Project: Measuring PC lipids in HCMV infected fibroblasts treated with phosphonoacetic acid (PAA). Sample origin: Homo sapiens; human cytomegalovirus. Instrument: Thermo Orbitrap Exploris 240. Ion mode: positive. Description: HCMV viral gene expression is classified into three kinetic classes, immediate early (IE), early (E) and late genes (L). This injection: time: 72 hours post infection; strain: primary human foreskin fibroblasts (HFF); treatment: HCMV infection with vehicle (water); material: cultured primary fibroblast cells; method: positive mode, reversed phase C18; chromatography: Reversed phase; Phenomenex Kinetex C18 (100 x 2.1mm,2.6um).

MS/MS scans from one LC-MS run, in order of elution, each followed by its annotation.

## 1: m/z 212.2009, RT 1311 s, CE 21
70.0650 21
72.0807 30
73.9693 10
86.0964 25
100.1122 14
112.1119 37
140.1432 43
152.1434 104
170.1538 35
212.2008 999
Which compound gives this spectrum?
The ion is C13H26NO+. (p = 0.99).
Peaks:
  70.0650: C4H8N+
  72.0807: C4H10N+
  86.0964: C5H12N+
  100.1122: C6H14N+
  112.1119: C7H14N+
  140.1432: C9H18N+ (C4H8O lost)
  152.1434: C10H18N+ (C3H8O lost)
  170.1538: C10H20NO+ (C3H6 lost)
  212.2008: C13H26NO+ (precursor)

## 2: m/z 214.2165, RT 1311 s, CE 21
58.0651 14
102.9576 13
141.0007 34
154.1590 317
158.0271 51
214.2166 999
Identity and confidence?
Ion C13H28NO+, likely [M+H]+ of C13H27NO; structure open. (p = 0.94).
Peaks:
  58.0651: C3H8N+
  154.1590: C10H20N+ (C3H8O lost)
  214.2166: C13H28NO+ (precursor)

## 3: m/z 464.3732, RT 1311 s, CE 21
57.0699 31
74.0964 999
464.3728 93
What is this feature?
Ion formula probably C28H50NO4+. (p = 0.78).
Peaks:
  74.0964: C4H12N+
  464.3728: C28H50NO4+ (precursor)

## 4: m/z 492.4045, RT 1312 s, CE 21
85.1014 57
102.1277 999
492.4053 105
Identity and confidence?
Ion formula probably C30H54NO4+. (p = 0.51).
Peaks:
  85.1014: C6H13+
  102.1277: C6H16N+
  492.4053: C30H54NO4+ (precursor)

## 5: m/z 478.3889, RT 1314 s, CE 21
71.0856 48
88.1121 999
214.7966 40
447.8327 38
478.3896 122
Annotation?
The ion is C29H52NO4+. Likely class: Steroids and steroid derivatives. (p = 0.91).
Peaks:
  71.0856: C5H11+
  88.1121: C5H14N+
  478.3896: C29H52NO4+ (precursor)

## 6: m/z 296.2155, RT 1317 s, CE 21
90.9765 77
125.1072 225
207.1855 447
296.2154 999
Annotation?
Best formula C16H29N3S as [M+H]+; not identified further.
Peaks:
  125.1072: C7H13N2+
  207.1855: C13H23N2+ (C3H7NS lost)
  296.2154: C16H30N3S+ (precursor)

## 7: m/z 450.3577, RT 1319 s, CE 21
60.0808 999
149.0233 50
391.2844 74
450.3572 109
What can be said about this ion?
The ion is C27H48NO4+. (p = 0.97).
Peaks:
  60.0808: C3H10N+
  149.0233: C8H5O3+
  391.2844: C24H39O4+ (C3H9N lost)
  450.3572: C27H48NO4+ (precursor)

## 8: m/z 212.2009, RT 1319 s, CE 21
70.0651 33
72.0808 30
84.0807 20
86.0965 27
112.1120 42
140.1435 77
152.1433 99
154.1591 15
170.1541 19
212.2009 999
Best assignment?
The ion is C13H26NO+. (p = 0.99).
Peaks:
  70.0651: C4H8N+
  72.0808: C4H10N+
  84.0807: C5H10N+
  86.0965: C5H12N+
  112.1120: C7H14N+
  140.1435: C9H18N+ (C4H8O lost)
  152.1433: C10H18N+ (C3H8O lost)
  154.1591: C10H20N+ (C3H6O lost)
  170.1541: C10H20NO+ (C3H6 lost)
  212.2009: C13H26NO+ (precursor)

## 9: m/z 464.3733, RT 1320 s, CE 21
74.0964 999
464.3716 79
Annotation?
Ion formula probably C28H50NO4+. (p = 0.78).
Peaks:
  74.0964: C4H12N+
  464.3716: C28H50NO4+ (precursor)

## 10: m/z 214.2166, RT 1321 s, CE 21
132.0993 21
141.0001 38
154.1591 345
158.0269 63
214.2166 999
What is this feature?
Ion C13H28NO+, likely [M+H]+ of C13H27NO; structure open. (p = 0.94).
Peaks:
  154.1591: C10H20N+ (C3H8O lost)
  214.2166: C13H28NO+ (precursor)

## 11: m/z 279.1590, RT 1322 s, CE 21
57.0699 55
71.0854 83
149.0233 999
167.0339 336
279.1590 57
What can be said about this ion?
The ion is C16H23O4+. Likely class: Benzene and substituted derivatives. (p = 1.00).
Peaks:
  57.0699: C4H9+
  71.0854: C5H11+
  149.0233: C8H5O3+
  167.0339: C8H7O4+
  279.1590: C16H23O4+ (precursor)

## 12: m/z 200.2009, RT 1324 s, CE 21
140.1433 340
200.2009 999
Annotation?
The ion is C12H26NO+. (p = 1.00).
Peaks:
  140.1433: C9H18N+ (C3H8O lost)
  200.2009: C12H26NO+ (precursor)

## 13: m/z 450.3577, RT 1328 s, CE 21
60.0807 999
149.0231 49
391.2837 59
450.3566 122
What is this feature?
The ion is C27H48NO4+. (p = 0.97).
Peaks:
  60.0807: C3H10N+
  149.0231: C8H5O3+
  391.2837: C24H39O4+ (C3H9N lost)
  450.3566: C27H48NO4+ (precursor)

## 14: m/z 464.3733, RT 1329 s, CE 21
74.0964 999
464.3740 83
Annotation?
Ion formula probably C28H50NO4+. (p = 0.71).
Peaks:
  74.0964: C4H12N+
  464.3740: C28H50NO4+ (precursor)

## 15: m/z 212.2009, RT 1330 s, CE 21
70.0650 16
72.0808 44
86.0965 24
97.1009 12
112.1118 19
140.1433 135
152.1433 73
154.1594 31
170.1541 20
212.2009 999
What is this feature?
The ion is C13H26NO+. (p = 0.99).
Peaks:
  70.0650: C4H8N+
  72.0808: C4H10N+
  86.0965: C5H12N+
  97.1009: C7H13+
  112.1118: C7H14N+
  140.1433: C9H18N+ (C4H8O lost)
  152.1433: C10H18N+ (C3H8O lost)
  154.1594: C10H20N+ (C3H6O lost)
  170.1541: C10H20NO+ (C3H6 lost)
  212.2009: C13H26NO+ (precursor)

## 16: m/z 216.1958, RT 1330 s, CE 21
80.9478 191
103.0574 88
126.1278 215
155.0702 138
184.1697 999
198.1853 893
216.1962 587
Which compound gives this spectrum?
Ion C12H26NO2+, likely [M+H]+ of C12H25NO2; structure open. (p = 0.89).
Peaks:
  126.1278: C8H16N+ (C4H10O2 lost)
  184.1697: C11H22NO+ (CH4O lost)
  198.1853: C12H24NO+ (H2O lost)
  216.1962: C12H26NO2+ (precursor)

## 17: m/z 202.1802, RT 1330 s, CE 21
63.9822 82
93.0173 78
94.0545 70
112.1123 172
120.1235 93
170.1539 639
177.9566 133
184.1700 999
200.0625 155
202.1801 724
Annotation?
Ion C11H24NO2+, likely [M+H]+ of C11H23NO2; structure open. (p = 0.96).
Possible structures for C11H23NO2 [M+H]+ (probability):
  11% 11-aminoundecanoicacid, NCCCCCCCCCCC(=O)O
  89% not listed
Peaks:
  112.1123: C7H14N+ (C4H10O2 lost)
  170.1539: C10H20NO+ (CH4O lost)
  184.1700: C11H22NO+ (H2O lost)
  202.1801: C11H24NO2+ (precursor)

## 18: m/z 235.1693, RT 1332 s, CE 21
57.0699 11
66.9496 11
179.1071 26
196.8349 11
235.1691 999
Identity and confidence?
The ion is C15H23O2+. (p = 0.96).
Possible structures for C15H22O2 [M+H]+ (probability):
  14% 3,5-Di-tert-butylsalicylaldehyde, CC(C)(C)c1cc(C=O)c(O)c(C(C)(C)C)c1
  6% 3,5-Ditert-butyl-4-hydroxybenzaldehyde, CC(C)(C)c1cc(C=O)cc(C(C)(C)C)c1O
  80% not listed
Peaks:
  57.0699: C4H9+
  179.1071: C11H15O2+ (C4H8 lost)
  235.1691: C15H23O2+ (precursor)

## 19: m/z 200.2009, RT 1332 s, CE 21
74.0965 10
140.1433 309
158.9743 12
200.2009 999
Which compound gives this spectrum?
Ion C12H26NO+, likely [M+H]+ of C12H25NO; structure open. (p = 0.76).
Peaks:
  140.1433: C9H18N+ (C3H8O lost)
  200.2009: C12H26NO+ (precursor)

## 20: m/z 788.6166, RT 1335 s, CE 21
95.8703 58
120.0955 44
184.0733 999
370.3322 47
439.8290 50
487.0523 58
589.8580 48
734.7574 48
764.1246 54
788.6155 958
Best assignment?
Lipid: PC 36:1 (C44H86NO8P, [M+H]+).
Peaks:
  184.0733: C5H15NO4P+
  370.3322: C22H44NO3+
  788.6155: C44H87NO8P+ (precursor)

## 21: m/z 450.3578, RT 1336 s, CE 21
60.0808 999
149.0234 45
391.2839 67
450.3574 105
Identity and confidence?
The ion is C27H48NO4+. (p = 0.97).
Peaks:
  60.0808: C3H10N+
  149.0234: C8H5O3+
  391.2839: C24H39O4+ (C3H9N lost)
  450.3574: C27H48NO4+ (precursor)

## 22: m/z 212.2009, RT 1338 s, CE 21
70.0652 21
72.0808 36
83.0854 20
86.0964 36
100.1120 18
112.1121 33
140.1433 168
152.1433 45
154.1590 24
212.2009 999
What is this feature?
The ion is C13H26NO+. (p = 0.99).
Peaks:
  70.0652: C4H8N+
  72.0808: C4H10N+
  83.0854: C6H11+
  86.0964: C5H12N+
  100.1120: C6H14N+
  112.1121: C7H14N+
  140.1433: C9H18N+ (C4H8O lost)
  152.1433: C10H18N+ (C3H8O lost)
  154.1590: C10H20N+ (C3H6O lost)
  212.2009: C13H26NO+ (precursor)

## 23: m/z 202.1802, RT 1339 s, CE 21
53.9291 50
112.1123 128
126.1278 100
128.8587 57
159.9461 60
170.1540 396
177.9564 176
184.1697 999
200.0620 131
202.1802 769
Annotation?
Ion C11H24NO2+, likely [M+H]+ of C11H23NO2; structure open. (p = 0.96).
Possible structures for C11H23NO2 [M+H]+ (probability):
  11% 11-aminoundecanoicacid, NCCCCCCCCCCC(=O)O
  89% not listed
Peaks:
  112.1123: C7H14N+ (C4H10O2 lost)
  126.1278: C8H16N+ (C3H8O2 lost)
  170.1540: C10H20NO+ (CH4O lost)
  184.1697: C11H22NO+ (H2O lost)
  202.1802: C11H24NO2+ (precursor)

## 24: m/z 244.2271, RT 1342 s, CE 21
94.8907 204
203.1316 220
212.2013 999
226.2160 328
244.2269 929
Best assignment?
The ion is C14H30NO2+. (p = 0.98).
Peaks:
  212.2013: C13H26NO+ (CH4O lost)
  226.2160: C14H28NO+ (H2O lost)
  244.2269: C14H30NO2+ (precursor)

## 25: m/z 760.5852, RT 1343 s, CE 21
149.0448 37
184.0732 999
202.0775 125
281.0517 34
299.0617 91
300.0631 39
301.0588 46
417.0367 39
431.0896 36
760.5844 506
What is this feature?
Ion C42H83NO8P+, likely [M+H]+ of C42H82NO8P; structure open. Likely class: Glycerophospholipids. (p = 0.95).
Peaks:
  184.0732: C5H15NO4P+
  760.5844: C42H83NO8P+ (precursor)

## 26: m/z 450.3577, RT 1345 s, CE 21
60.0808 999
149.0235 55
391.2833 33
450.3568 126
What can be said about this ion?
The ion is C27H48NO4+. (p = 0.97).
Peaks:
  60.0808: C3H10N+
  149.0235: C8H5O3+
  450.3568: C27H48NO4+ (precursor)

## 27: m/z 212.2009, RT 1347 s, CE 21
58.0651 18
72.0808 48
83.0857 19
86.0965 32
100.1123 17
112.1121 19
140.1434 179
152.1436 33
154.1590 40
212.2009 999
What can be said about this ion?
The ion is C13H26NO+. (p = 0.99).
Peaks:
  58.0651: C3H8N+
  72.0808: C4H10N+
  83.0857: C6H11+
  86.0965: C5H12N+
  100.1123: C6H14N+
  112.1121: C7H14N+
  140.1434: C9H18N+ (C4H8O lost)
  152.1436: C10H18N+ (C3H8O lost)
  154.1590: C10H20N+ (C3H6O lost)
  212.2009: C13H26NO+ (precursor)

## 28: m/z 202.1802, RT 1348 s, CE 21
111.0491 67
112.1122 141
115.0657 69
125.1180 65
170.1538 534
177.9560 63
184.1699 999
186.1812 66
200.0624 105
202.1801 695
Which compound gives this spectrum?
Ion C11H24NO2+, likely [M+H]+ of C11H23NO2; structure open. (p = 0.96).
Possible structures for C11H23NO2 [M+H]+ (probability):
  11% 11-aminoundecanoicacid, NCCCCCCCCCCC(=O)O
  89% not listed
Peaks:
  112.1122: C7H14N+ (C4H10O2 lost)
  170.1538: C10H20NO+ (CH4O lost)
  184.1699: C11H22NO+ (H2O lost)
  202.1801: C11H24NO2+ (precursor)

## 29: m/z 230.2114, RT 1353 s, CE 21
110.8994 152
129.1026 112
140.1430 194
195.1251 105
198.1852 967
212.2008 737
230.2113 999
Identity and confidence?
Ion C13H28NO2+, likely [M+H]+ of C13H27NO2; structure open. (p = 0.89).
Peaks:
  140.1430: C9H18N+ (C4H10O2 lost)
  198.1852: C12H24NO+ (CH4O lost)
  212.2008: C13H26NO+ (H2O lost)
  230.2113: C13H28NO2+ (precursor)

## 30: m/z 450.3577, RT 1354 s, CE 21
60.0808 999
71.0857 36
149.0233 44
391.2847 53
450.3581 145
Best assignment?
The ion is C27H48NO4+. (p = 0.97).
Peaks:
  60.0808: C3H10N+
  149.0233: C8H5O3+
  391.2847: C24H39O4+ (C3H9N lost)
  450.3581: C27H48NO4+ (precursor)

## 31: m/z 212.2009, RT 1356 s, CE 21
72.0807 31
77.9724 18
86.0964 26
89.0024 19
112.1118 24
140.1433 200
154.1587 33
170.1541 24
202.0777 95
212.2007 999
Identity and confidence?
The ion is C13H26NO+. (p = 0.99).
Peaks:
  72.0807: C4H10N+
  86.0964: C5H12N+
  112.1118: C7H14N+
  140.1433: C9H18N+ (C4H8O lost)
  154.1587: C10H20N+ (C3H6O lost)
  170.1541: C10H20NO+ (C3H6 lost)
  212.2007: C13H26NO+ (precursor)

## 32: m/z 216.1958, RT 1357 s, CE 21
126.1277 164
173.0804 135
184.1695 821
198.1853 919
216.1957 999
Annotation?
Ion C12H26NO2+, likely [M+H]+ of C12H25NO2; structure open. (p = 0.91).
Peaks:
  126.1277: C8H16N+ (C4H10O2 lost)
  184.1695: C11H22NO+ (CH4O lost)
  198.1853: C12H24NO+ (H2O lost)
  216.1957: C12H26NO2+ (precursor)

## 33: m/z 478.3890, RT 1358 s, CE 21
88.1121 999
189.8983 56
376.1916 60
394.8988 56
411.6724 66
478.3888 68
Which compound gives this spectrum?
The ion is C29H52NO4+. Likely class: Steroids and steroid derivatives. (p = 0.90).
Peaks:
  88.1121: C5H14N+
  478.3888: C29H52NO4+ (precursor)

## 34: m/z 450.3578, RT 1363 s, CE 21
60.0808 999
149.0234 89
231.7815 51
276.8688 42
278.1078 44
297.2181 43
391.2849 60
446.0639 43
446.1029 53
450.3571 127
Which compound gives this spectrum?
The ion is C27H48NO4+. (p = 0.97).
Peaks:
  60.0808: C3H10N+
  149.0234: C8H5O3+
  391.2849: C24H39O4+ (C3H9N lost)
  450.3571: C27H48NO4+ (precursor)

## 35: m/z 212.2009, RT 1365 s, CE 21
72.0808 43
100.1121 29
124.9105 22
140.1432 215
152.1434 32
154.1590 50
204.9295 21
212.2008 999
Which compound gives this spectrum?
The ion is C13H26NO+. (p = 1.00).
Peaks:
  72.0808: C4H10N+
  100.1121: C6H14N+
  140.1432: C9H18N+ (C4H8O lost)
  152.1434: C10H18N+ (C3H8O lost)
  154.1590: C10H20N+ (C3H6O lost)
  212.2008: C13H26NO+ (precursor)

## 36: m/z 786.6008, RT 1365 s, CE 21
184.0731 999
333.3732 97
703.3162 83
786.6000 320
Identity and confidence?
The ion is C44H85NO8P+. Likely class: Glycerophospholipids. (p = 0.95).
Peaks:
  184.0731: C5H15NO4P+
  786.6000: C44H85NO8P+ (precursor)

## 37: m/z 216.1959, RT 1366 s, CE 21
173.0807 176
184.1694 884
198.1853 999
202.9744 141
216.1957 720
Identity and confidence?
Ion C12H26NO2+, likely [M+H]+ of C12H25NO2; structure open. (p = 0.90).
Peaks:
  184.1694: C11H22NO+ (CH4O lost)
  198.1853: C12H24NO+ (H2O lost)
  216.1957: C12H26NO2+ (precursor)

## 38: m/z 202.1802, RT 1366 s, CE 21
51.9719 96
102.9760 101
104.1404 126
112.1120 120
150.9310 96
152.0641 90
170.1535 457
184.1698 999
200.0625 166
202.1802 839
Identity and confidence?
Ion C11H24NO2+, likely [M+H]+ of C11H23NO2; structure open. (p = 0.95).
Possible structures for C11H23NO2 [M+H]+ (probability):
  11% 11-aminoundecanoicacid, NCCCCCCCCCCC(=O)O
  89% not listed
Peaks:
  112.1120: C7H14N+ (C4H10O2 lost)
  170.1535: C10H20NO+ (CH4O lost)
  184.1698: C11H22NO+ (H2O lost)
  202.1802: C11H24NO2+ (precursor)
